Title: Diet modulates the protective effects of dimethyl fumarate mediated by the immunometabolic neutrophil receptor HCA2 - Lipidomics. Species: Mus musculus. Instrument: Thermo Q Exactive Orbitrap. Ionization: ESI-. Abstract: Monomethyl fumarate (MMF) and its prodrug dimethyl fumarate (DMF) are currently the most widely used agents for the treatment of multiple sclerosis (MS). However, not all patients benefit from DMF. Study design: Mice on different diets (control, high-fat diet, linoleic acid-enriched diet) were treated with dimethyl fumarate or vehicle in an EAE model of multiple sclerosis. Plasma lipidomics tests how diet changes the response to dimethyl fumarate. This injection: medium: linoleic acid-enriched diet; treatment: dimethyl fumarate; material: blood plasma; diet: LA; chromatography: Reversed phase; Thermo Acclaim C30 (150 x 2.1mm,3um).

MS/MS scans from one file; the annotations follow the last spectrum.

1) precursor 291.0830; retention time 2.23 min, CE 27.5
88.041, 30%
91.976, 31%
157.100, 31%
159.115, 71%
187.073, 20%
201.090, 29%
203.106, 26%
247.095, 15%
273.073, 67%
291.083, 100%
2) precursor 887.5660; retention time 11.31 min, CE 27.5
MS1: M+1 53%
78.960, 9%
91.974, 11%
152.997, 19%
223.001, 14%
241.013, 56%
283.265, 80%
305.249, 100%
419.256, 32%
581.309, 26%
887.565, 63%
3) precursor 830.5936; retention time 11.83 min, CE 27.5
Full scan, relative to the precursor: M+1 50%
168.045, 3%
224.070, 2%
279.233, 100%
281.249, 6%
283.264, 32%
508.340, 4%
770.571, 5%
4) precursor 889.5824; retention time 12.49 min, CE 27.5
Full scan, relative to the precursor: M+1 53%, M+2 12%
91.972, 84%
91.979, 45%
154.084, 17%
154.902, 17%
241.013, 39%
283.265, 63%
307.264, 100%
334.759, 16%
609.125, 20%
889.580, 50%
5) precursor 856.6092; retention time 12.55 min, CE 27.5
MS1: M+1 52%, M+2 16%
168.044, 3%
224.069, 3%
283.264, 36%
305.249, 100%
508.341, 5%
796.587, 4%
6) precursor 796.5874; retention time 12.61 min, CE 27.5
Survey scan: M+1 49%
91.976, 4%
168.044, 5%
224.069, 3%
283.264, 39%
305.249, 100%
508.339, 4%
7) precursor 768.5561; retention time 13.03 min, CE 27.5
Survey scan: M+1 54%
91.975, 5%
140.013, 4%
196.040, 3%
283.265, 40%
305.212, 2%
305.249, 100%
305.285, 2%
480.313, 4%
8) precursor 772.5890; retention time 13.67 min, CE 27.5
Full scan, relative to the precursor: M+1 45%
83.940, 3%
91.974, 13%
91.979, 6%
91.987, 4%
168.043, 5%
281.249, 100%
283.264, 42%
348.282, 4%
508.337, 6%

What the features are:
1 (291.0830): Tentative: EDTA (C10H16N2O8, [M-H]-), O=C(O)CN(CCN(CC(=O)O)CC(=O)O)CC(=O)O, or a close isomer. Belongs to Carboxylic acids and derivatives.
2 (887.5660): Main product ions: 305.249 C20H33O2-, 283.265 C18H35O2-. phosphatidylinositol; PI 18:0_20:3; C47H85O13P; [M-H]-.
3 (830.5936): Lipid: PC 18:0_18:2 (C44H84NO8P, [M+HCOO]-).
4 (889.5824): Fragment formulas: 307.264 C20H35O2-, 283.265 C18H35O2-. Lipid: PI 18:0_20:2 (C47H87O13P, [M-H]-).
5 (856.6092): Fragment formulas: 305.249 C20H33O2-, 283.264 C18H35O2-. Level 3: PC 18:0_20:3 | C46H86NO8P | [M+HCOO]-.
6 (796.5874): Fragment formulas: 508.339 C25H51NO7P-, 305.249 C20H33O2-, 283.264 C18H35O2-, 168.044 C4H11NO4P-. Ion C45H83NO8P-, likely [M-H]- of C45H84NO8P; structure open. Class: Glycerophospholipids. Confidence 1.00.
Chance of each structure for C45H84NO8P [M-H]-: 0.22 CCCCCCCCC=CCC=CCC=CCCCC(=O)OC(COC(=O)CCCCCCCCCCCCCCCCC)COP(=O)(O)OCCN(C)C; 0.06 CCCCCCCCC=CCC=CCC=CCCCC(=O)OCC(COP(=O)(O)OCCN(C)C)OC(=O)CCCCCCCCCCCCCCCCC; 0.72 none of these
7 (768.5561): phosphatidylethanolamine; PE 18:0_20:3; C43H80NO8P; [M-H]-.
8 (772.5890): Assigned ions: 283.264 C18H35O2-, 281.249 C18H33O2-, 168.043 C4H11NO4P-. Ion C43H83NO8P-, likely [M-H]- of C43H84NO8P; structure open. Class: Glycerophospholipids. Confidence 0.97.
Chance of each structure for C43H84NO8P [M-H]-: 0.07 PE-NMe2(18:1(11Z)/18:0), CCCCCCC=CCCCCCCCCCC(=O)OCC(COP(=O)(O)OCCN(C)C)OC(=O)CCCCCCCCCCCCCCCCC; 0.04 CCCCCCCCC=CCCCCCCCC(=O)OC(COC(=O)CCCCCCCCCCCCCCCCC)COP(=O)([O-])OC[N+](C)(C)C; 0.89 none of these
